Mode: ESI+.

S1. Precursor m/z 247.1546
229.1436 / 999 "C12H21O4+", 211.1324 / 70 "C12H19O3+", 193.1225 / 127 "C12H17O2+", 175.1120 / 170 "C12H15O+", 165.1275 / 209 "C11H17O+", 157.1014 / 138 "C12H13+", 147.1170 / 528 "C11H15+", 133.1012 / 59 "C10H13+", 123.1170 / 147 "C9H15+", 121.1013 / 88 "C9H13+", 119.0857 / 175 "C9H11+", 109.0650 / 50 "C7H9O+", 107.0857 / 56 "C8H11+", 105.0701 / 171 "C8H9+", 97.0649 / 79 "C6H9O+", 95.0857 / 51 "C7H11+", 93.0699 / 70 "C7H9+", 91.0543 / 142 "C7H7+", 81.0700 / 311 "C6H9+", 79.0543 / 64 "C6H7+", 69.0700 / 71 "C5H9+", 67.0544 / 108 "C5H7+"
Annotation: C12H23O5+; most likely C12H22O5 as [M+H]+. No structure assigned. It comes off at 278 s.
Candidates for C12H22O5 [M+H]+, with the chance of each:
3-hydroxydodecanedioic acid, O=C(O)CCCCCCCCC(O)CC(=O)O: 43%
6-hydroxydodecanedioic acid, O=C(O)CCCCCC(O)CCCCC(=O)O: 8%
5-hydroxydodecanedioic acid, O=C(O)CCCCCCC(O)CCCC(=O)O: 5%
other: 44%

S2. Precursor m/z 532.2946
514.2825 / 114 "C26H44NO7S+", 496.2729 / 372 "C26H42NO6S+", 478.2624 / 429 "C26H40NO5S+", 460.2515 / 204 "C26H38NO4S+", 353.2473 / 230 "C24H33O2+", 335.2369 / 389 "C24H31O+", 211.1488 / 125 "C16H19+", 208.0637 / 184 "C7H14NO4S+", 145.1017 / 106 "C11H13+", 143.0858 / 100 "C11H11+", 133.1011 / 100 "C10H13+", 126.0221 / 999 "C2H8NO3S+", 119.0856 / 90 "C9H11+", 108.0118 / 103 "C2H6NO2S+", 107.0855 / 107 "C8H11+", 105.0701 / 127 "C8H9+", 105.0335 / 152 "C7H5O+", 95.0857 / 193 "C7H11+", 93.0698 / 112 "C7H9+", 81.0701 / 110 "C6H9+", 67.0544 / 91 "C5H7+", 55.0545 / 105 "C4H7+"
Annotation: C26H46NO8S+; most likely C26H45NO8S as [M+H]+. No structure assigned. It comes off at 282 s.
Candidates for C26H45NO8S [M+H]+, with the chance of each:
CC(CCC(=O)NCCS(=O)(=O)O)C1CCC2C3C(O)CC4C(O)C(O)CCC4(C)C3CC(O)C12C: 9%
CC(CCC(=O)NCCS(=O)(=O)O)C1CCC2(O)C3C(O)CC4CC(O)CC(O)C4(C)C3CCC12C: 5%
CC(CC(O)C(=O)NCCS(=O)(=O)O)C1CC(O)C2C3C(O)CC4CC(O)CCC4(C)C3CCC12C: 5%
CC(CCC(=O)NCCS(=O)(=O)O)C1CCC2C3C(O)C(O)C4CC(O)CCC4(C)C3CC(O)C12C (in silico): 3%
other: 78%

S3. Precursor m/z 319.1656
319.1643 / 54 "precursor", 301.1547 / 218 "C17H21N2O3+", 291.1695 / 48 "C16H23N2O3+", 273.1599 / 294 "C16H21N2O2+", 259.1446 / 23, 231.1492 / 29, 194.0813 / 391 "C10H12NO3+", 176.0710 / 49 "C10H10NO2+", 166.0864 / 842 "C9H12NO2+", 149.0835 / 30, 148.0758 / 999 "C9H10NO+", 138.0912 / 22, 136.0759 / 26, 135.0677 / 57, 134.0602 / 109 "C8H8NO+", 132.0808 / 45 "C9H10N+", 124.0760 / 56 "C7H10NO+", 120.0808 / 34, 108.0809 / 22, 107.0731 / 22, 106.0652 / 134 "C7H8N+", 79.0542 / 25
Annotation: C17H23N2O4+; most likely C17H22N2O4 as [M+H]+. No structure assigned. It comes off at 287 s.

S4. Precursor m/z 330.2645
295.2273 / 272 "C18H31O3+", 277.2165 / 999 "C18H29O2+", 259.2057 / 148 "C18H27O+", 189.1122 / 729 "C9H17O4+", 179.1433 / 150 "C12H19O+", 161.1324 / 200 "C12H17+", 151.1118 / 191 "C10H15O+", 125.0963 / 466 "C8H13O+", 109.1011 / 155 "C8H13+", 107.0855 / 180 "C8H11+", 99.0805 / 433 "C6H11O+", 97.1013 / 392 "C7H13+", 95.0857 / 254 "C7H11+", 93.0700 / 240 "C7H9+", 91.0542 / 147 "C7H7+", 83.0855 / 309 "C6H11+", 81.0700 / 380 "C6H9+", 79.0542 / 219 "C6H7+", 71.0856 / 564 "C5H11+", 69.0701 / 155 "C5H9+", 67.0545 / 210 "C5H7+", 55.0545 / 462 "C4H7+"
Annotation: Ion formula C18H36NO4+; adduct and structure open. Likely class: Fatty Acyls. It comes off at 324 s.

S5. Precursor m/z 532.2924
514.2831 / 142 "C26H44NO7S+", 496.2718 / 187 "C26H42NO6S+", 479.2656 / 142, 478.2614 / 719 "C26H40NO5S+", 460.2512 / 393 "C26H38NO4S+", 335.2378 / 256 "C24H31O+", 255.2112 / 373 "C19H27+", 253.1950 / 375 "C19H25+", 208.0641 / 163 "C7H14NO4S+", 197.1324 / 114 "C15H17+", 185.1326 / 141 "C14H17+", 159.1171 / 216 "C12H15+", 157.1011 / 116 "C12H13+", 145.1015 / 194 "C11H13+", 131.0859 / 110 "C10H11+", 126.0221 / 999 "C2H8NO3S+", 119.0855 / 146 "C9H11+", 107.0856 / 109 "C8H11+", 105.0699 / 147 "C8H9+", 95.0855 / 117 "C7H11+", 93.0700 / 143 "C7H9+", 81.0699 / 152 "C6H9+"
Annotation: Best ion formula, uncertain: C26H46NO8S+. Another ion of the same compound would help confirm this. It comes off at 312 s.

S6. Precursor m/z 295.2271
295.2263 / 440 "precursor", 277.2159 / 999 "C18H29O2+", 189.1123 / 279, 151.1118 / 308 "C10H15O+", 135.1167 / 210 "C10H15+", 125.0964 / 396 "C8H13O+", 121.1013 / 233 "C9H13+", 113.0961 / 185 "C7H13O+", 109.1009 / 257 "C8H13+", 107.0856 / 359 "C8H11+", 105.0699 / 244 "C8H9+", 99.0805 / 445 "C6H11O+", 97.1012 / 406 "C7H13+", 95.0855 / 478 "C7H11+", 93.0700 / 467 "C7H9+", 83.0855 / 370 "C6H11+", 81.0700 / 659 "C6H9+", 79.0542 / 372 "C6H7+", 71.0855 / 472 "C5H11+", 69.0699 / 279 "C5H9+", 67.0544 / 640 "C5H7+", 55.0545 / 542 "C4H7+"
Annotation: Ion formula C18H31O3+; adduct and structure open. It comes off at 342 s.

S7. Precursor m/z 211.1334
175.1120 / 262 "C12H15O+", 165.1275 / 224 "C11H17O+", 157.1013 / 262 "C12H13+", 147.1169 / 999 "C11H15+", 133.1014 / 138 "C10H13+", 129.0701 / 129 "C10H9+", 123.1170 / 303 "C9H15+", 121.1013 / 200 "C9H13+", 119.0857 / 405 "C9H11+", 109.0650 / 140 "C7H9O+", 107.0856 / 131 "C8H11+", 105.0700 / 455 "C8H9+", 97.0649 / 166 "C6H9O+", 95.0855 / 137 "C7H11+", 93.0699 / 172 "C7H9+", 91.0543 / 384 "C7H7+", 81.0699 / 830 "C6H9+", 79.0543 / 216 "C6H7+", 69.0700 / 176 "C5H9+", 67.0544 / 346 "C5H7+", 55.0545 / 103 "C4H7+", 55.0181 / 140 "C3H3O+"
Annotation: Ion formula C12H19O3+; adduct and structure open. May be an in-source fragment. It comes off at 278 s.

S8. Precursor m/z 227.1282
227.1277 / 999 "precursor", 181.1221 / 149 "C11H17O2+", 169.0864 / 99 "C9H13O3+", 163.1118 / 694 "C11H15O+", 145.1014 / 304 "C11H13+", 135.1168 / 444 "C10H15+", 123.0805 / 184 "C8H11O+", 121.1013 / 196 "C9H13+", 121.0648 / 84 "C8H9O+", 119.0855 / 85 "C9H11+", 117.0699 / 87 "C9H9+", 109.0649 / 126 "C7H9O+", 107.0856 / 222 "C8H11+", 105.0700 / 70 "C8H9+", 95.0856 / 387 "C7H11+", 93.0701 / 352 "C7H9+", 91.0542 / 99 "C7H7+", 83.0855 / 89 "C6H11+", 81.0700 / 205 "C6H9+", 79.0543 / 220 "C6H7+", 67.0544 / 179 "C5H7+", 55.0545 / 143 "C4H7+"
Annotation: Ion formula C12H19O4+; adduct and structure open. It comes off at 311 s.

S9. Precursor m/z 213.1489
213.1483 / 999 "precursor", 195.1382 / 379 "C12H19O2+", 177.1271 / 71 "C12H17O+", 149.0961 / 73 "C10H13O+", 125.0962 / 274 "C8H13O+", 109.1012 / 139 "C8H13+", 107.0857 / 191 "C8H11+", 97.1013 / 444 "C7H13+", 97.0649 / 628 "C6H9O+", 95.0855 / 112 "C7H11+", 93.0700 / 180 "C7H9+", 91.0542 / 89 "C7H7+", 88.0756 / 68, 87.0439 / 71 "C4H7O2+", 83.0856 / 347 "C6H11+", 81.0699 / 233 "C6H9+", 79.0544 / 140 "C6H7+", 71.0492 / 393 "C4H7O+", 69.0700 / 103 "C5H9+", 67.0543 / 218 "C5H7+", 55.0545 / 482 "C4H7+", 55.0182 / 108 "C3H3O+"
Annotation: Ion formula C12H21O3+; adduct and structure open. It comes off at 286 s.

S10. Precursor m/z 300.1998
300.1968 / 100 "precursor", 283.1729 / 712 "C16H27O2S+", 187.1479 / 164 "C14H19+", 163.1483 / 999 "C12H19+", 149.0962 / 98 "C10H13O+", 139.0755 / 111 "C8H11O2+", 123.1168 / 130 "C9H15+", 123.0806 / 125 "C8H11O+", 121.1015 / 324 "C9H13+", 109.1012 / 102 "C8H13+", 107.0856 / 430 "C8H11+", 97.0650 / 158 "C6H9O+", 95.0859 / 300 "C7H11+", 93.0700 / 891 "C7H9+", 91.0544 / 109 "C7H7+", 83.0856 / 131 "C6H11+", 83.0491 / 107 "C5H7O+", 81.0700 / 474 "C6H9+", 79.0543 / 511 "C6H7+", 69.0700 / 264 "C5H9+", 67.0544 / 300 "C5H7+", 55.0545 / 228 "C4H7+"
Annotation: Ion formula C16H30NO2S+; adduct and structure open. It comes off at 352 s.

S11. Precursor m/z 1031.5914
498.2860 / 91, 480.2780 / 805 "C26H42NO5S+", 462.2675 / 271 "C26H40NO4S+", 355.2628 / 55 "C24H35O2+", 337.2532 / 133, 199.1484 / 59 "C15H19+", 161.1328 / 122 "C12H17+", 159.1169 / 128 "C12H15+", 157.1015 / 53 "C12H13+", 147.1170 / 85 "C11H15+", 145.1012 / 77 "C11H13+", 133.1017 / 66 "C10H13+", 131.0855 / 62 "C10H11+", 126.0221 / 999 "C2H8NO3S+", 121.1013 / 52 "C9H13+", 119.0858 / 90 "C9H11+", 108.0114 / 73 "C2H6NO2S+", 107.0859 / 71 "C8H11+", 105.0702 / 89 "C8H9+", 95.0856 / 74 "C7H11+", 93.0702 / 67 "C7H9+", 81.0700 / 67 "C6H9+"
Annotation: Ion formula C52H91N2O14S2+; adduct and structure open. Likely class: Steroids and steroid derivatives. It comes off at 302 s.
Candidates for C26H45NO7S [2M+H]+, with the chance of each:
taurohyocholic acid, CC(CCC(=O)NCCS(=O)(=O)O)C1CCC2C3C(O)C(O)C4CC(O)CCC4(C)C3CCC12C: 30%
other: 70%

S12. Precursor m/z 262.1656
245.1382 / 652 "C12H21O5+", 227.1278 / 179 "C12H19O4+", 209.1166 / 115 "C12H17O3+", 185.1171 / 121 "C10H17O3+", 181.1225 / 87 "C11H17O2+", 167.1077 / 93 "C10H15O2+", 163.1122 / 118 "C11H15O+", 139.1118 / 196 "C9H15O+", 135.1174 / 114 "C10H15+", 127.0755 / 999 "C7H11O2+", 121.1013 / 305 "C9H13+", 113.0599 / 395 "C6H9O2+", 111.0806 / 91 "C7H11O+", 109.0650 / 108 "C7H9O+", 107.0856 / 128 "C8H11+", 106.0652 / 160, 99.0806 / 963 "C6H11O+", 93.0700 / 166 "C7H9+", 81.0700 / 140 "C6H9+", 79.0543 / 129 "C6H7+", 71.0492 / 104 "C4H7O+", 57.0337 / 448 "C3H5O+"
Annotation: C12H24NO5+; most likely C12H20O5 as [M+NH4]+. No structure assigned. It comes off at 283 s.

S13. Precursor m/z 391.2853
373.2738 / 660 "C24H37O3+", 355.2635 / 999 "C24H35O2+", 337.2541 / 201 "C24H33O+", 173.1327 / 175 "C13H17+", 161.1326 / 168 "C12H17+", 159.1169 / 472 "C12H15+", 147.1170 / 209 "C11H15+", 145.1012 / 246 "C11H13+", 135.1167 / 212 "C10H15+", 133.1012 / 305 "C10H13+", 131.0858 / 217 "C10H11+", 121.1013 / 227 "C9H13+", 119.0857 / 188 "C9H11+", 109.1013 / 151 "C8H13+", 107.0857 / 235 "C8H11+", 105.0701 / 418 "C8H9+", 99.0442 / 201 "C5H7O2+", 95.0857 / 287 "C7H11+", 93.0701 / 208 "C7H9+", 81.0699 / 455 "C6H9+", 67.0543 / 307 "C5H7+", 55.0545 / 194 "C4H7+"
Annotation: C24H39O4+; most likely C24H38O4 as [M+H]+. No structure assigned. It comes off at 354 s.
Candidates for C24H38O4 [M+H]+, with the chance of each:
CC(CCC(=O)O)C1CCC2C3CC(=O)C4CC(O)CCC4(C)C3CCC12C: 9%
3beta,7beta-Dihydroxychol-5-en-24-oic Acid, CC(CCC(=O)O)C1CCC2C3C(O)C=C4CC(O)CCC4(C)C3CCC12C: 5%
other: 86%

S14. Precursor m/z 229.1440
229.1434 / 999 "precursor", 193.1227 / 75 "C12H17O2+", 175.1118 / 210 "C12H15O+", 165.1276 / 288 "C11H17O+", 157.1015 / 198 "C12H13+", 147.1170 / 728 "C11H15+", 133.1010 / 81 "C10H13+", 129.0700 / 62 "C10H9+", 123.1171 / 193 "C9H15+", 121.1012 / 109 "C9H13+", 119.0858 / 223 "C9H11+", 109.0650 / 131 "C7H9O+", 107.0857 / 91 "C8H11+", 105.0699 / 247 "C8H9+", 97.0648 / 93 "C6H9O+", 95.0856 / 89 "C7H11+", 93.0700 / 63 "C7H9+", 91.0543 / 204 "C7H7+", 81.0699 / 411 "C6H9+", 79.0542 / 107 "C6H7+", 69.0700 / 80 "C5H9+", 67.0544 / 158 "C5H7+"
Annotation: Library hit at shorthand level: FA 12:2;O2 | C12H20O4 | [M+H]+. It comes off at 319 s.

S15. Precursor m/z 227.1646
227.1641 / 52 "precursor", 209.1536 / 999 "C13H21O2+", 181.1589 / 12, 167.1067 / 11, 153.0910 / 101 "C9H13O2+", 135.0804 / 14, 125.0961 / 44 "C8H13O+", 125.0597 / 11, 123.0804 / 14, 111.0805 / 15, 107.0855 / 18, 97.0285 / 11, 93.0700 / 12, 83.0856 / 15, 83.0493 / 15, 69.0699 / 19, 68.9972 / 18, 57.0701 / 160 "C4H9+", 55.0546 / 12
Annotation: Ion formula C13H23O3+; adduct and structure open. It comes off at 336 s.

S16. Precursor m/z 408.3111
372.2901 / 334 "C24H38NO2+", 355.2629 / 113 "C24H35O2+", 354.2789 / 999 "C24H36NO+", 337.2517 / 498 "C24H33O+", 319.2431 / 165 "C24H31+", 213.1634 / 117 "C16H21+", 209.1324 / 137 "C16H17+", 159.1171 / 230 "C12H15+", 157.1018 / 146 "C12H13+", 145.1017 / 116 "C11H13+", 133.1012 / 165 "C10H13+", 131.0858 / 122 "C10H11+", 123.0801 / 115 "C8H11O+", 121.1012 / 115 "C9H13+", 119.0856 / 155 "C9H11+", 107.0856 / 157 "C8H11+", 105.0700 / 145 "C8H9+", 100.0757 / 203 "C5H10NO+", 95.0855 / 199 "C7H11+", 83.0855 / 117 "C6H11+", 81.0699 / 183 "C6H9+", 67.0543 / 122 "C5H7+"
Annotation: Ion formula C24H42NO4+; adduct and structure open. It comes off at 347 s.

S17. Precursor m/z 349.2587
313.2376 / 264 "C18H33O4+", 295.2274 / 541 "C18H31O3+", 277.2162 / 999, 259.2054 / 154, 149.1323 / 209 "C11H17+", 135.1171 / 358 "C10H15+", 133.1013 / 178, 121.1011 / 336 "C9H13+", 119.0856 / 165 "C9H11+", 111.0805 / 156 "C7H11O+", 109.1012 / 183 "C8H13+", 107.0855 / 321 "C8H11+", 105.0698 / 197 "C8H9+", 95.0856 / 470 "C7H11+", 93.0699 / 568 "C7H9+", 83.0854 / 268 "C6H11+", 81.0700 / 638 "C6H9+", 79.0542 / 347 "C6H7+", 71.0492 / 172 "C4H7O+", 69.0699 / 358 "C5H9+", 67.0544 / 512 "C5H7+", 55.0546 / 277 "C4H7+"
Annotation: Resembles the [M+H]+ spectrum of FA 18:1;O2 (m/z 315.2530); the precursor differs by +H2O2. So [M+H]+ of C18H36O6. The formula is firmer than the structure. It comes off at 284 s.

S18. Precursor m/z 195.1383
195.1380 / 399 "precursor", 177.1275 / 188 "C12H17O+", 163.0390 / 88, 153.0903 / 96 "C9H13O2+", 149.1329 / 185 "C11H17+", 137.0963 / 999 "C9H13O+", 135.1170 / 185 "C10H15+", 121.1013 / 715 "C9H13+", 119.0854 / 255 "C9H11+", 111.0806 / 152 "C7H11O+", 109.1013 / 262 "C8H13+", 107.0854 / 263 "C8H11+", 105.0699 / 99 "C8H9+", 95.0854 / 168 "C7H11+", 93.0700 / 322 "C7H9+", 91.0540 / 127 "C7H7+", 89.0597 / 462, 85.0648 / 154 "C5H9O+", 81.0699 / 241 "C6H9+", 69.0701 / 152 "C5H9+", 67.0543 / 228 "C5H7+", 55.0546 / 121 "C4H7+"
Annotation: Ion formula C12H19O2+; adduct and structure open. It comes off at 328 s.

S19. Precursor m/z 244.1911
226.1802 / 999 "C13H24NO2+", 198.1854 / 36, 181.1591 / 50 "C12H21O+", 180.1747 / 171 "C12H22N+", 173.1328 / 28, 163.1484 / 111 "C12H19+", 124.1121 / 27, 121.1014 / 80 "C9H13+", 111.0804 / 31, 107.0854 / 78 "C8H11+", 100.0760 / 30, 97.1012 / 81 "C7H13+", 97.0647 / 38, 95.0855 / 98 "C7H11+", 93.0699 / 59 "C7H9+", 83.0856 / 148 "C6H11+", 81.0699 / 144 "C6H9+", 79.0544 / 50 "C6H7+", 69.0700 / 95 "C5H9+", 67.0543 / 56 "C5H7+", 57.0701 / 60 "C4H9+", 55.0545 / 103 "C4H7+"
Annotation: C13H26NO3+; most likely C13H25NO3 as [M+H]+. No structure assigned. It comes off at 335 s.
Candidates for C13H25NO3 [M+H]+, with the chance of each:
13-amino-13-oxotridecanoic acid, NC(=O)CCCCCCCCCCCC(=O)O (in silico): 21%
other: 79%

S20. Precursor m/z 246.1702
229.1434 / 306 "C12H21O4+", 229.1077 / 129, 211.1331 / 413 "C12H19O3+", 193.1225 / 593 "C12H17O2+", 183.1380 / 205 "C11H19O2+", 175.1117 / 204 "C12H15O+", 169.0861 / 620 "C9H13O3+", 165.1277 / 173 "C11H17O+", 147.1175 / 121 "C11H15+", 141.0912 / 62 "C8H13O2+", 135.0806 / 480 "C9H11O+", 125.0967 / 89 "C8H13O+", 123.1169 / 380 "C9H15+", 123.0802 / 181 "C8H11O+", 119.0860 / 85 "C9H11+", 111.0446 / 77 "C6H7O2+", 109.0649 / 999 "C7H9O+", 107.0856 / 264 "C8H11+", 95.0857 / 75 "C7H11+", 85.0650 / 190 "C5H9O+", 83.0860 / 72 "C6H11+", 81.0700 / 266 "C6H9+"
Annotation: Ion formula C12H24NO4+; adduct and structure open. It comes off at 289 s.

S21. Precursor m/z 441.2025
441.1995 / 41 "precursor", 433.2907 / 14, 311.1537 / 13, 291.1343 / 30 "C15H19N2O4+", 265.1547 / 356 "C14H21N2O3+", 248.1280 / 23 "C14H18NO3+", 177.0547 / 999 "C10H9O3+", 149.0600 / 58 "C9H9O2+", 148.9705 / 12, 147.0443 / 40, 145.0286 / 570 "C9H5O2+", 117.0335 / 222 "C8H5O+", 107.0492 / 36, 93.0698 / 14, 89.1069 / 12, 89.0387 / 33, 72.0809 / 24, 69.0699 / 12, 51.9308 / 12
Annotation: Level 3: C24H28N2O6 | [M+H]+ | Diferuloyl putrescine or isomer | COc1cc(C=CC(=O)NCCCCNC(=O)C=Cc2ccc(O)c(OC)c2)ccc1O. It comes off at 297 s.

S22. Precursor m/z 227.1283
227.1283 / 195 "precursor", 191.1069 / 238 "C12H15O2+", 181.1223 / 146 "C11H17O2+", 169.0857 / 403 "C9H13O3+", 163.1123 / 183 "C11H15O+", 149.0966 / 340 "C10H13O+", 139.1123 / 94 "C9H15O+", 135.0810 / 150 "C9H11O+", 123.0806 / 999 "C8H11O+", 121.1014 / 345 "C9H13+", 113.0597 / 148 "C6H9O2+", 111.0444 / 251 "C6H7O2+", 109.0648 / 233 "C7H9O+", 107.0855 / 207 "C8H11+", 105.0699 / 108 "C8H9+", 99.0806 / 122 "C6H11O+", 95.0855 / 106 "C7H11+", 93.0699 / 132 "C7H9+", 83.0490 / 96 "C5H7O+", 81.0700 / 127 "C6H9+", 67.0544 / 137 "C5H7+", 57.0337 / 129 "C3H5O+"
Annotation: Ion formula C12H19O4+; adduct and structure open. It comes off at 288 s.

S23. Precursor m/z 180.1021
180.1020 / 999 "precursor", 162.0914 / 88 "C10H12NO+", 150.8734 / 12, 148.0479 / 14, 134.0961 / 20 "C9H12N+", 121.0886 / 252 "C8H11N+•", 120.0809 / 300 "C8H10N+", 107.0730 / 32 "C7H9N+•", 106.0654 / 21 "C7H8N+", 95.8946 / 13
Annotation: Ion formula C10H14NO2+; adduct and structure open. It comes off at 316 s.

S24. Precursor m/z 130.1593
130.1592 / 999 "precursor", 113.9640 / 50, 103.0540 / 21, 101.0327 / 15, 89.9398 / 19, 88.1121 / 521 "C5H14N+", 87.0041 / 181, 86.0964 / 22 "C5H12N+", 85.0649 / 41, 84.0810 / 27, 84.0446 / 29, 83.1023 / 14, 77.9985 / 36, 74.0966 / 104 "C4H12N+", 74.0237 / 130, 67.0544 / 20, 57.0702 / 90 "C4H9+"
Annotation: Ion formula C8H20N+; adduct and structure open. Likely class: Organonitrogen compounds. It comes off at 289 s.

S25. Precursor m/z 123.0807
123.0806 / 999 "precursor", 110.1360 / 18, 96.0442 / 18, 95.0854 / 92 "C7H11+", 95.0493 / 43 "C6H7O+", 81.0699 / 108 "C6H9+", 79.0543 / 28 "C6H7+", 67.0544 / 91 "C5H7+"
Annotation: C8H11O+; most likely C8H10O as [M+H]+. No structure assigned. It comes off at 289 s.
Candidates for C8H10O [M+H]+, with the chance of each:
3,4-Xylenol, Cc1ccc(O)cc1C: 8%
2,6-Xylenol, Cc1cccc(C)c1O: 6%
4-Ethylphenol, CCc1ccc(O)cc1: 5%
2,4-dimethylphenol, Cc1ccc(O)c(C)c1: 4%
2,3-dimethylphenol, Cc1cccc(O)c1C: 4%
other: 73%

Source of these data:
Sample origin: Mus musculus
Acquired on: Q Exactive
Project: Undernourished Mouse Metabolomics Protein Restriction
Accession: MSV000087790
